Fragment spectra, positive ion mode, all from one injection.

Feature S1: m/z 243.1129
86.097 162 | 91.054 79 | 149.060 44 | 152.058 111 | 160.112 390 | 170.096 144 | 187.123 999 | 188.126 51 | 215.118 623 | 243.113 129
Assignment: The ion is C14H15N2O2+. Retention time: 2.8 min.
Fragment ions: 91.054: C7H7+ (C7H8N2O2 lost); 149.060: C9H9O2+ (C5H6N2 lost); 152.058: C7H8N2O2+•; 160.112: C11H14N+ (C3HNO2 lost); 170.096: C12H12N+ (C2H3NO2 lost); 187.123: C12H15N2+ (C2O2 lost); 215.118: C13H15N2O+ (CO lost); 243.113: C14H15N2O2+ (precursor)

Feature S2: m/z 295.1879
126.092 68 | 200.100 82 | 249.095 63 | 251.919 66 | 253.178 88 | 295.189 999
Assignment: No confident match or formula. Retention time: 3.3 min.

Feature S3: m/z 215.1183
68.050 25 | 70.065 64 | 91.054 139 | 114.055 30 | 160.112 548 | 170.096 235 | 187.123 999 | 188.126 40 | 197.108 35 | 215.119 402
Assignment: The ion is C13H15N2O+. Retention time: 2.8 min.
Fragment ions: 70.065: C4H8N+ (C9H7NO lost); 91.054: C7H7+ (C6H8N2O lost); 160.112: C11H14N+ (C2HNO lost); 170.096: C12H12N+ (CH3NO lost); 187.123: C12H15N2+ (CO lost); 215.119: C13H15N2O+ (precursor)

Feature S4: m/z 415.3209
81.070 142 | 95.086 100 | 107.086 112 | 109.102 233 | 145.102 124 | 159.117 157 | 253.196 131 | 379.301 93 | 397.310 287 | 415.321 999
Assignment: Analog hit: cholestan-6-oxo-3,5-diol (LMST01010126) | CC(C)CCCC(C)C1CCC2C3CC(=O)C4(O)CC(O)CCC4(C)C3CCC12C | [M+H-H2O]+ | delta +13.9793 | +O -H2. That gives C27H43O3+. The scaffold is a hypothesis. Retention time: 4.5 min.
Fragment ions: 81.070: C6H9+; 95.086: C7H11+; 107.086: C8H11+; 109.102: C8H13+; 145.102: C11H13+; 159.117: C12H15+; 253.196: C19H25+ (C8H18O3 lost); 379.301: C27H39O+ (2 H2O lost); 397.310: C27H41O2+ (H2O lost); 415.321: C27H43O3+ (precursor)

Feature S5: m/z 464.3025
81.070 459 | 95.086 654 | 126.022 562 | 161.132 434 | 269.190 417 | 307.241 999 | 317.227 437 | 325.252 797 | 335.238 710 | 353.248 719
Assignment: Likely formula C26H41NO6 ([M+H]+, ion C26H42NO6+). Class: Steroids and steroid derivatives. Retention time: 4.2 min.
Fragment ions: 81.070: C6H9+; 95.086: C7H11+; 161.132: C12H17+; 269.190: C19H25O+ (C7H17NO5 lost); 307.241: C23H31+ (C3H11NO6 lost); 317.227: C24H29+ (C2H13NO6 lost); 325.252: C23H33O+ (C3H9NO5 lost); 335.238: C24H31O+ (C2H11NO5 lost); 353.248: C24H33O2+ (C2H9NO4 lost)
Candidates for C26H41NO6 [M+H]+, with the chance of each: CC(=CCC(=O)NCC(=O)O)C1CCC2C3C(O)C(O)C4CC(O)CCC4(C)C3CCC12C (in silico) 11%; other 89%

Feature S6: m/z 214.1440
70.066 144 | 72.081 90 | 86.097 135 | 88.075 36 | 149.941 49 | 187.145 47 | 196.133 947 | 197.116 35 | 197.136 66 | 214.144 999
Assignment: The ion is C11H20NO3+. Retention time: 2.6 min.
Fragment ions: 70.066: C4H8N+ (C7H12O3 lost); 72.081: C4H10N+ (C7H10O3 lost); 86.097: C5H12N+ (C6H8O3 lost); 196.133: C11H18NO2+ (H2O lost); 214.144: C11H20NO3+ (precursor)

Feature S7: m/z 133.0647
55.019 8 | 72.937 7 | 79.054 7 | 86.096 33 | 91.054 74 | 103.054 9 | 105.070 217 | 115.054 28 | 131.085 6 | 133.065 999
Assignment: cinnamaldehyde, C9H8O, [M+H]+, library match (level 2). SMILES O=CC=Cc1ccccc1. (Cinnamaldehydes). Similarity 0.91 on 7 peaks. Retention time: 3.7 min.
Fragment ions: 55.019: C3H3O+ (C6H6 lost); 79.054: C6H7+ (*c1ccccc1); 91.054: C7H7+ benzyl/tropylium; 103.054: C8H7+ (CH2O lost); 105.070: C8H9+ (CO lost); 115.054: C9H7+ (H2O lost); 133.065: C9H9O+ (precursor)

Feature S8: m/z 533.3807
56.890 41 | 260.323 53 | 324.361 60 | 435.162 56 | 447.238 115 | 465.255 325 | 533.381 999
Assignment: Unassigned. Retention time: 4.8 min.

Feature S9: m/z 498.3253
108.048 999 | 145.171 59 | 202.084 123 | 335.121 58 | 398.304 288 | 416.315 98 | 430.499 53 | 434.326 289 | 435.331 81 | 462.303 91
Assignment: Likely formula C27H47NO5S ([M+H]+, ion C27H48NO5S+). Class: Steroids and steroid derivatives. Retention time: 4.0 min.
Fragment ions: 108.048: C3H10NOS+; 416.315: C26H42NO3+ (CH6O2S lost); 434.326: C26H44NO4+ (CH4OS lost); 462.303: C27H44NO3S+ (2 H2O lost)
Candidates for C27H47NO5S [M+H]+, with the chance of each: CC(CCC(=O)NCCS(C)=O)C1CCC2C3C(O)CC4CC(O)CCC4(C)C3CC(O)C12C 30%; CC(CCC(=O)NCCS(C)=O)C1CCC2C3C(O)C(O)C4CC(O)CCC4(C)C3CCC12C (in silico) 8%; other 62%

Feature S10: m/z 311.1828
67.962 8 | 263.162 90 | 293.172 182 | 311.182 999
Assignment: The ion is C15H28NaO5+. Retention time: 2.6 min.
Fragment ions: 263.162: C14H24NaO3+ (CH4O2 lost); 293.172: C15H26NaO4+ (H2O lost); 311.182: C15H28NaO5+ (precursor)

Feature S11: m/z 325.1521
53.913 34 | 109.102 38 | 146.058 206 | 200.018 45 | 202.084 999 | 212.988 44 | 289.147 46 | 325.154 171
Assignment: The ion is C17H22N2NaO3+. Another ion of the same compound would help confirm this. Retention time: 3.5 min.
Fragment ions: 146.058: C7H9NNaO+ (C10H13NO2 lost); 202.084: C10H13NNaO2+ (C7H9NO lost); 325.154: C17H22N2NaO3+ (precursor)

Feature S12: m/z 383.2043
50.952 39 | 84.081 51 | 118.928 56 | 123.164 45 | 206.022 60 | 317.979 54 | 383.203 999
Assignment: No confident match or formula. Retention time: 3.5 min.

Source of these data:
Source: Rattus norvegicus
Mass spectrometer: Q Exactive
Extract: 50% MeOH
Method: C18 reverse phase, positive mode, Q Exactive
Setting: site MI
Material: cecum
Dataset: CMI - SEED - Cecum Metabolomics
